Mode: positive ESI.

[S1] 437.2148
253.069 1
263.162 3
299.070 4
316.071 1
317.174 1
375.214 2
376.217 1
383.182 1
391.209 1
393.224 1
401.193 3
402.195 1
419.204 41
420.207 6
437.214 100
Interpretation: Likely formula C21H34O8 ([M+Na]+, ion C21H34NaO8+). It comes off at 3.7 min.
Peak formulas, by exact mass: 263.162 = C14H24NaO3+; 419.204 = C21H32NaO7+; 437.214 = precursor

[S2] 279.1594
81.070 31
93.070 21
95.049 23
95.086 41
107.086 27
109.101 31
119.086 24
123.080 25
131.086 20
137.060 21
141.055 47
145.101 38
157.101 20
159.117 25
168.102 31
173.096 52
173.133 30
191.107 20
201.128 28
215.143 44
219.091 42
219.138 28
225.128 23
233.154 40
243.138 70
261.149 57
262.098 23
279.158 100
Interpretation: Composition C16H23O4+; not identified further. It comes off at 3.7 min.
Peak formulas, by exact mass: 81.070 = C6H9+; 93.070 = C7H9+; 95.049 = C6H7O+; 95.086 = C7H11+; 107.086 = C8H11+; 109.101 = C8H13+; 119.086 = C9H11+; 123.080 = C8H11O+; 131.086 = C10H11+; 137.060 = C8H9O2+; 141.055 = C7H9O3+; 145.101 = C11H13+; 157.101 = C12H13+; 159.117 = C12H15+; 173.096 = C12H13O+; 173.133 = C13H17+; 191.107 = C12H15O2+; 201.128 = C14H17O+; 215.143 = C15H19O+; 219.138 = C14H19O2+; 225.128 = C16H17O+; 233.154 = C15H21O2+; 243.138 = C16H19O2+; 261.149 = C16H21O3+; 279.158 = precursor

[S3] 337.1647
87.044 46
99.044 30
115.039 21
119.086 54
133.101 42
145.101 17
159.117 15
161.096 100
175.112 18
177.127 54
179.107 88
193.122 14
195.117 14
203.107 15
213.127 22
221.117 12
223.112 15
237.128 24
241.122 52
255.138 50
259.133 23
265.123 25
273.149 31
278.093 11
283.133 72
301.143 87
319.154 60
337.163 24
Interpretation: Composition C18H25O6+; not identified further. It comes off at 3.6 min.
Peak formulas, by exact mass: 87.044 = C4H7O2+; 99.044 = C5H7O2+; 115.039 = C5H7O3+; 119.086 = C9H11+; 133.101 = C10H13+; 145.101 = C11H13+; 159.117 = C12H15+; 161.096 = C11H13O+; 175.112 = C12H15O+; 177.127 = C12H17O+; 179.107 = C11H15O2+; 193.122 = C12H17O2+; 195.117 = C15H15+; 203.107 = C13H15O2+; 213.127 = C15H17O+; 221.117 = C13H17O3+; 223.112 = C16H15O+; 237.128 = C17H17O+; 241.122 = C16H17O2+; 255.138 = C17H19O2+; 259.133 = C16H19O3+; 265.123 = C18H17O2+; 273.149 = C17H21O3+; 283.133 = C18H19O3+; 301.143 = C18H21O4+; 319.154 = C18H23O5+; 337.163 = precursor

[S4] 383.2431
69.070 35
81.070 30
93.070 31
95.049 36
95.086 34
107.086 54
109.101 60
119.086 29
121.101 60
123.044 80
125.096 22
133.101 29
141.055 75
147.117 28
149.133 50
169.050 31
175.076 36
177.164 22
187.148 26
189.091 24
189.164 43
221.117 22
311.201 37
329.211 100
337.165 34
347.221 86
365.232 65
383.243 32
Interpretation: Composition C21H35O6+; not identified further. Likely class: Prenol lipids. It comes off at 3.8 min.
Peak formulas, by exact mass: 69.070 = C5H9+; 81.070 = C6H9+; 93.070 = C7H9+; 95.049 = C6H7O+; 95.086 = C7H11+; 107.086 = C8H11+; 109.101 = C8H13+; 119.086 = C9H11+; 123.044 = C7H7O2+; 125.096 = C8H13O+; 133.101 = C10H13+; 141.055 = C7H9O3+; 147.117 = C11H15+; 149.133 = C11H17+; 169.050 = C8H9O4+; 175.076 = C11H11O2+; 177.164 = C13H21+; 187.148 = C14H19+; 189.091 = C12H13O2+; 189.164 = C14H21+; 221.117 = C13H17O3+; 311.201 = C21H27O2+; 329.211 = C21H29O3+; 347.221 = C21H31O4+; 365.232 = C21H33O5+; 383.243 = precursor

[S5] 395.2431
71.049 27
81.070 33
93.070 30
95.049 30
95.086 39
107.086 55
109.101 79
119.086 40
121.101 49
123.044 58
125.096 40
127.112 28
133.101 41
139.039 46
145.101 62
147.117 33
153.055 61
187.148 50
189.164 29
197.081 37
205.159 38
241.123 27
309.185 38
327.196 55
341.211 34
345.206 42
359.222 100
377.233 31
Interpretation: Composition C22H35O6+; not identified further. Likely class: Prenol lipids. It comes off at 3.8 min.
Peak formulas, by exact mass: 71.049 = C4H7O+; 81.070 = C6H9+; 93.070 = C7H9+; 95.049 = C6H7O+; 95.086 = C7H11+; 107.086 = C8H11+; 109.101 = C8H13+; 119.086 = C9H11+; 123.044 = C7H7O2+; 125.096 = C8H13O+; 127.112 = C8H15O+; 133.101 = C10H13+; 139.039 = C7H7O3+; 145.101 = C11H13+; 147.117 = C11H15+; 153.055 = C8H9O3+; 187.148 = C14H19+; 189.164 = C14H21+; 197.081 = C10H13O4+; 205.159 = C14H21O+; 309.185 = C21H25O2+; 327.196 = C21H27O3+; 341.211 = C22H29O3+; 345.206 = C21H29O4+; 359.222 = C22H31O4+; 377.233 = C22H33O5+

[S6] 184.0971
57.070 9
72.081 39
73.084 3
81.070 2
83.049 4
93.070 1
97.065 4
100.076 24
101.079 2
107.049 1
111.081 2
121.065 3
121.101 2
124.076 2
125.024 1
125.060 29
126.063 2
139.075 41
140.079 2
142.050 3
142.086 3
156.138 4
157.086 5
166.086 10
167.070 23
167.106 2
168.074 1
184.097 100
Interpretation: Composition C9H14NO3+; not identified further. It comes off at 3.5 min.
Peak formulas, by exact mass: 57.070 = C4H9+; 72.081 = C4H10N+; 81.070 = C6H9+; 83.049 = C5H7O+; 97.065 = C6H9O+; 100.076 = C5H10NO+; 111.081 = C7H11O+; 121.065 = C8H9O+; 124.076 = C7H10NO+; 125.060 = C7H9O2+; 139.075 = C8H11O2+; 142.050 = C6H8NO3+; 142.086 = C7H12NO2+; 157.086 = C8H13O3+; 166.086 = C9H12NO2+; 167.070 = C9H11O3+; 184.097 = precursor

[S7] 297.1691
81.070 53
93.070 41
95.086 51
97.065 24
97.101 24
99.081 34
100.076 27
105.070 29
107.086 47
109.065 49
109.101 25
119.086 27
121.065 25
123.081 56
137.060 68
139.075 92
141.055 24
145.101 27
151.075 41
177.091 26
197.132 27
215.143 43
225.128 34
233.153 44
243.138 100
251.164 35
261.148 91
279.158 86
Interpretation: Ion formula probably C16H25O5+. It comes off at 3.8 min.
Peak formulas, by exact mass: 81.070 = C6H9+; 93.070 = C7H9+; 95.086 = C7H11+; 97.065 = C6H9O+; 97.101 = C7H13+; 99.081 = C6H11O+; 105.070 = C8H9+; 107.086 = C8H11+; 109.065 = C7H9O+; 109.101 = C8H13+; 119.086 = C9H11+; 121.065 = C8H9O+; 123.081 = C8H11O+; 137.060 = C8H9O2+; 139.075 = C8H11O2+; 141.055 = C7H9O3+; 145.101 = C11H13+; 151.075 = C9H11O2+; 177.091 = C11H13O2+; 197.132 = C15H17+; 215.143 = C15H19O+; 225.128 = C16H17O+; 233.153 = C15H21O2+; 243.138 = C16H19O2+; 251.164 = C15H23O3+; 261.148 = C16H21O3+

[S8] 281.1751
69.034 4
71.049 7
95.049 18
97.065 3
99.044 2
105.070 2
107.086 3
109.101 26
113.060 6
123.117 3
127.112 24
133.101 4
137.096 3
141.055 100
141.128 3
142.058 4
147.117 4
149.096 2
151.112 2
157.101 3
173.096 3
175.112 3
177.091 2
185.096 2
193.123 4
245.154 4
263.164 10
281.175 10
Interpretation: Composition C16H25O4+; not identified further. It comes off at 3.6 min.
Peak formulas, by exact mass: 69.034 = C4H5O+; 71.049 = C4H7O+; 95.049 = C6H7O+; 109.101 = C8H13+; 113.060 = C6H9O2+; 127.112 = C8H15O+; 133.101 = C10H13+; 141.055 = C7H9O3+; 147.117 = C11H15+; 193.123 = C12H17O2+; 263.164 = C16H23O3+; 281.175 = precursor

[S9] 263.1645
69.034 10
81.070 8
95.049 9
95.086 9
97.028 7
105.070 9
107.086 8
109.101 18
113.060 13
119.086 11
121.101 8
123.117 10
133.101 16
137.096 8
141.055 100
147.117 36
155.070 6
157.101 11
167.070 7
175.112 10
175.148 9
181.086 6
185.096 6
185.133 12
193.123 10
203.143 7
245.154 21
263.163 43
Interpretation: Composition C16H23O3+; not identified further. It comes off at 3.6 min.
Peak formulas, by exact mass: 69.034 = C4H5O+; 81.070 = C6H9+; 95.049 = C6H7O+; 95.086 = C7H11+; 97.028 = C5H5O2+; 105.070 = C8H9+; 107.086 = C8H11+; 109.101 = C8H13+; 113.060 = C6H9O2+; 119.086 = C9H11+; 123.117 = C9H15+; 133.101 = C10H13+; 137.096 = C9H13O+; 141.055 = C7H9O3+; 147.117 = C11H15+; 155.070 = C8H11O3+; 157.101 = C12H13+; 167.070 = C9H11O3+; 175.112 = C12H15O+; 175.148 = C13H19+; 181.086 = C10H13O3+; 185.096 = C13H13O+; 185.133 = C14H17+; 193.123 = C12H17O2+; 203.143 = C14H19O+; 245.154 = C16H21O2+; 263.163 = precursor

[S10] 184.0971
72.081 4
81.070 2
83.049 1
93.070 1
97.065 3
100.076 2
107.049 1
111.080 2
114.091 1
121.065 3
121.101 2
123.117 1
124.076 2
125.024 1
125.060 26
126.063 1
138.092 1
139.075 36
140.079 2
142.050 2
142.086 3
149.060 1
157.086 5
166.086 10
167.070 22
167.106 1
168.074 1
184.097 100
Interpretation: Composition C9H14NO3+; not identified further. It comes off at 3.7 min.
Peak formulas, by exact mass: 72.081 = C4H10N+; 81.070 = C6H9+; 97.065 = C6H9O+; 100.076 = C5H10NO+; 111.080 = C7H11O+; 121.065 = C8H9O+; 124.076 = C7H10NO+; 125.060 = C7H9O2+; 139.075 = C8H11O2+; 142.050 = C6H8NO3+; 142.086 = C7H12NO2+; 157.086 = C8H13O3+; 166.086 = C9H12NO2+; 167.070 = C9H11O3+; 184.097 = precursor

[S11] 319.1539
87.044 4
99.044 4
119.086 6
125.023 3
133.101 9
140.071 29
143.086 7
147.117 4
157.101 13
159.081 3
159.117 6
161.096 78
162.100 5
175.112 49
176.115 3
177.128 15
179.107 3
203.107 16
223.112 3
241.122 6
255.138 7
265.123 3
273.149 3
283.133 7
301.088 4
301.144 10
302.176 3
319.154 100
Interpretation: Composition C18H23O5+; not identified further. It comes off at 3.7 min.
Peak formulas, by exact mass: 87.044 = C4H7O2+; 99.044 = C5H7O2+; 119.086 = C9H11+; 125.023 = C6H5O3+; 133.101 = C10H13+; 143.086 = C11H11+; 147.117 = C11H15+; 157.101 = C12H13+; 159.081 = C11H11O+; 159.117 = C12H15+; 161.096 = C11H13O+; 175.112 = C12H15O+; 177.128 = C12H17O+; 179.107 = C11H15O2+; 203.107 = C13H15O2+; 223.112 = C16H15O+; 241.122 = C16H17O2+; 255.138 = C17H19O2+; 265.123 = C18H17O2+; 273.149 = C17H21O3+; 283.133 = C18H19O3+; 301.144 = C18H21O4+; 319.154 = precursor

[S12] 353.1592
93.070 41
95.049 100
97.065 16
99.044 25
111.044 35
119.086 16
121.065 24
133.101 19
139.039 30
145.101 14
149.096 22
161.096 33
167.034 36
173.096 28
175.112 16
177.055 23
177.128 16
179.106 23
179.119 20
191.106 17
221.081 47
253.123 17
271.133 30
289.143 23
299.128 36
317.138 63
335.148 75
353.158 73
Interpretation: Likely formula C18H24O7 ([M+H]+, ion C18H25O7+). It comes off at 3.6 min.
Peak formulas, by exact mass: 93.070 = C7H9+; 95.049 = C6H7O+; 97.065 = C6H9O+; 99.044 = C5H7O2+; 111.044 = C6H7O2+; 119.086 = C9H11+; 121.065 = C8H9O+; 133.101 = C10H13+; 139.039 = C7H7O3+; 145.101 = C11H13+; 149.096 = C10H13O+; 161.096 = C11H13O+; 167.034 = C8H7O4+; 173.096 = C12H13O+; 175.112 = C12H15O+; 177.055 = C10H9O3+; 177.128 = C12H17O+; 179.106 = C11H15O2+; 191.106 = C12H15O2+; 221.081 = C12H13O4+; 253.123 = C17H17O2+; 271.133 = C17H19O3+; 289.143 = C17H21O4+; 299.128 = C18H19O4+; 317.138 = C18H21O5+; 335.148 = C18H23O6+; 353.158 = precursor

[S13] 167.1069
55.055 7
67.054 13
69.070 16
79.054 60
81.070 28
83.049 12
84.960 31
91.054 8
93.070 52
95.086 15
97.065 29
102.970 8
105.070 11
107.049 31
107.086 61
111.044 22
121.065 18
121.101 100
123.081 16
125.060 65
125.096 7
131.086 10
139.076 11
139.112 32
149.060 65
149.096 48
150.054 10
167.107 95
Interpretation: Composition C10H15O2+; not identified further. Possibly formed in the source. It comes off at 3.7 min.
Peak formulas, by exact mass: 55.055 = C4H7+; 67.054 = C5H7+; 69.070 = C5H9+; 79.054 = C6H7+; 81.070 = C6H9+; 83.049 = C5H7O+; 91.054 = C7H7+; 93.070 = C7H9+; 95.086 = C7H11+; 97.065 = C6H9O+; 105.070 = C8H9+; 107.049 = C7H7O+; 107.086 = C8H11+; 111.044 = C6H7O2+; 121.065 = C8H9O+; 123.081 = C8H11O+; 125.060 = C7H9O2+; 125.096 = C8H13O+; 131.086 = C10H11+; 139.076 = C8H11O2+; 139.112 = C9H15O+; 149.096 = C10H13O+; 167.107 = precursor

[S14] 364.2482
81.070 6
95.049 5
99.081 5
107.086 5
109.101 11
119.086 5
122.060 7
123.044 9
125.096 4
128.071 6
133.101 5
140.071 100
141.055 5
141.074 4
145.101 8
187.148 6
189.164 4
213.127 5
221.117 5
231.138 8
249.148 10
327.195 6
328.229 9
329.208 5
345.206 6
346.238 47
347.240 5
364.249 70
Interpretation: Composition C21H34NO4+; not identified further. It comes off at 3.6 min.
Peak formulas, by exact mass: 81.070 = C6H9+; 95.049 = C6H7O+; 99.081 = C6H11O+; 107.086 = C8H11+; 109.101 = C8H13+; 119.086 = C9H11+; 122.060 = C7H8NO+; 123.044 = C7H7O2+; 125.096 = C8H13O+; 128.071 = C6H10NO2+; 133.101 = C10H13+; 140.071 = C7H10NO2+; 141.055 = C7H9O3+; 145.101 = C11H13+; 187.148 = C14H19+; 189.164 = C14H21+; 221.117 = C13H17O3+; 231.138 = C15H19O2+; 249.148 = C15H21O3+; 346.238 = C21H32NO3+; 364.249 = precursor

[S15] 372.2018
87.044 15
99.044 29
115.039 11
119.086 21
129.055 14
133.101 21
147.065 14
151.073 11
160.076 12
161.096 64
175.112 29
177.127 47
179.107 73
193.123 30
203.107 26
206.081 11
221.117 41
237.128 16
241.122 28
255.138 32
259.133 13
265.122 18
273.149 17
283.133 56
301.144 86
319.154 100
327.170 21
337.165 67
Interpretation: Likely formula C18H26O7 ([M+NH4]+, ion C18H30NO7+). It comes off at 3.6 min.
Peak formulas, by exact mass: 87.044 = C4H7O2+; 99.044 = C5H7O2+; 115.039 = C5H7O3+; 119.086 = C9H11+; 129.055 = C6H9O3+; 133.101 = C10H13+; 147.065 = C6H11O4+; 160.076 = C10H10NO+; 161.096 = C11H13O+; 175.112 = C12H15O+; 177.127 = C12H17O+; 179.107 = C11H15O2+; 193.123 = C12H17O2+; 203.107 = C13H15O2+; 221.117 = C13H17O3+; 237.128 = C17H17O+; 241.122 = C16H17O2+; 255.138 = C17H19O2+; 259.133 = C16H19O3+; 273.149 = C17H21O3+; 283.133 = C18H19O3+; 301.144 = C18H21O4+; 319.154 = C18H23O5+; 337.165 = C18H25O6+

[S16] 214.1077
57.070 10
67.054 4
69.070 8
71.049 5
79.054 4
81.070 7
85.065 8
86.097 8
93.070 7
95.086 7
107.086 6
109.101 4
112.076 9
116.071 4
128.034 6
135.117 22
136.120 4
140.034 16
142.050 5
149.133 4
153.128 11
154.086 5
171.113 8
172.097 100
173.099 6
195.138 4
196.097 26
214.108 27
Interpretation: Likely formula C10H15NO4 ([M+H]+, ion C10H16NO4+). It comes off at 3.7 min.
Peak formulas, by exact mass: 57.070 = C4H9+; 69.070 = C5H9+; 71.049 = C4H7O+; 81.070 = C6H9+; 85.065 = C5H9O+; 86.097 = C5H12N+; 93.070 = C7H9+; 95.086 = C7H11+; 107.086 = C8H11+; 109.101 = C8H13+; 112.076 = C6H10NO+; 128.034 = C5H6NO3+; 140.034 = C6H6NO3+; 142.050 = C6H8NO3+; 154.086 = C8H12NO2+; 172.097 = C8H14NO3+; 196.097 = C10H14NO3+; 214.108 = precursor

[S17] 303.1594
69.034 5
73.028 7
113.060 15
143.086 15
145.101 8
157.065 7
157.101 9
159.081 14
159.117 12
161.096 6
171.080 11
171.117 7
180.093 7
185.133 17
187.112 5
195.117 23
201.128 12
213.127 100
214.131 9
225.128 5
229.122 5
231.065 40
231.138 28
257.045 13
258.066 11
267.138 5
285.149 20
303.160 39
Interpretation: Composition C18H23O4+; not identified further. It comes off at 3.5 min.
Peak formulas, by exact mass: 69.034 = C4H5O+; 73.028 = C3H5O2+; 113.060 = C6H9O2+; 143.086 = C11H11+; 145.101 = C11H13+; 157.065 = C11H9O+; 157.101 = C12H13+; 159.081 = C11H11O+; 159.117 = C12H15+; 161.096 = C11H13O+; 171.080 = C12H11O+; 171.117 = C13H15+; 185.133 = C14H17+; 187.112 = C13H15O+; 195.117 = C15H15+; 201.128 = C14H17O+; 213.127 = C15H17O+; 225.128 = C16H17O+; 229.122 = C15H17O2+; 231.065 = C13H11O4+; 231.138 = C15H19O2+; 267.138 = C18H19O2+; 285.149 = C18H21O3+; 303.160 = precursor

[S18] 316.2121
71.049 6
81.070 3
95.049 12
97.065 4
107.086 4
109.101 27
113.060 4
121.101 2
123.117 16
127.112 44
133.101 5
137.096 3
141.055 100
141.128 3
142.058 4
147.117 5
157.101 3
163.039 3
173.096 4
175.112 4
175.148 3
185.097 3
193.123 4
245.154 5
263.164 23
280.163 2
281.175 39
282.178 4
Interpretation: Likely formula C16H26O5 ([M+NH4]+, ion C16H30NO5+). It comes off at 3.6 min.
Peak formulas, by exact mass: 71.049 = C4H7O+; 95.049 = C6H7O+; 109.101 = C8H13+; 113.060 = C6H9O2+; 123.117 = C9H15+; 127.112 = C8H15O+; 133.101 = C10H13+; 141.055 = C7H9O3+; 147.117 = C11H15+; 245.154 = C16H21O2+; 263.164 = C16H23O3+; 281.175 = C16H25O4+

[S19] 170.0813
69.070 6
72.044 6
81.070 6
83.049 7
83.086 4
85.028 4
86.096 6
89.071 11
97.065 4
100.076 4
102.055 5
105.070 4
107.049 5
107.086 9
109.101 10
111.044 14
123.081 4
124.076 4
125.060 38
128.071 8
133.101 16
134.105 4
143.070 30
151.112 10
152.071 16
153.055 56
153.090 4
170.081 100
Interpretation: Composition C8H12NO3+; not identified further. It comes off at 3.6 min.
Peak formulas, by exact mass: 69.070 = C5H9+; 72.044 = C3H6NO+; 81.070 = C6H9+; 83.049 = C5H7O+; 83.086 = C6H11+; 85.028 = C4H5O2+; 86.096 = C5H12N+; 97.065 = C6H9O+; 100.076 = C5H10NO+; 102.055 = C4H8NO2+; 107.049 = C7H7O+; 111.044 = C6H7O2+; 124.076 = C7H10NO+; 125.060 = C7H9O2+; 128.071 = C6H10NO2+; 143.070 = C7H11O3+; 152.071 = C8H10NO2+; 153.055 = C8H9O3+; 170.081 = precursor

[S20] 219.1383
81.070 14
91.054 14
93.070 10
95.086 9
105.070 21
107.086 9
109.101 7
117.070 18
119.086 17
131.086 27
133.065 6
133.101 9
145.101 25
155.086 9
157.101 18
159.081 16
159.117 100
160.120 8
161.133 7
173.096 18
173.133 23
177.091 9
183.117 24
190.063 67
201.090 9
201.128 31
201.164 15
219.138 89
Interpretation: Composition C14H19O2+; not identified further. It comes off at 3.7 min.
Peak formulas, by exact mass: 81.070 = C6H9+; 91.054 = C7H7+; 93.070 = C7H9+; 95.086 = C7H11+; 105.070 = C8H9+; 107.086 = C8H11+; 109.101 = C8H13+; 117.070 = C9H9+; 119.086 = C9H11+; 131.086 = C10H11+; 133.065 = C9H9O+; 133.101 = C10H13+; 145.101 = C11H13+; 155.086 = C12H11+; 157.101 = C12H13+; 159.081 = C11H11O+; 159.117 = C12H15+; 161.133 = C12H17+; 173.096 = C12H13O+; 173.133 = C13H17+; 177.091 = C11H13O2+; 183.117 = C14H15+; 201.128 = C14H17O+; 219.138 = precursor

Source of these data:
Organism: Alternaria
Mass spectrometer: Q Exactive
Study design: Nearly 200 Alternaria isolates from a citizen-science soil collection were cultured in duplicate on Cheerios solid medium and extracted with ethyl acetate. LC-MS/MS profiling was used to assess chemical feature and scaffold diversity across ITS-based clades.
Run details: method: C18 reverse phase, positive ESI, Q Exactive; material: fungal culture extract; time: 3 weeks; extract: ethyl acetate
Title: Chemical and Genetic Fungal Diversity
MassIVE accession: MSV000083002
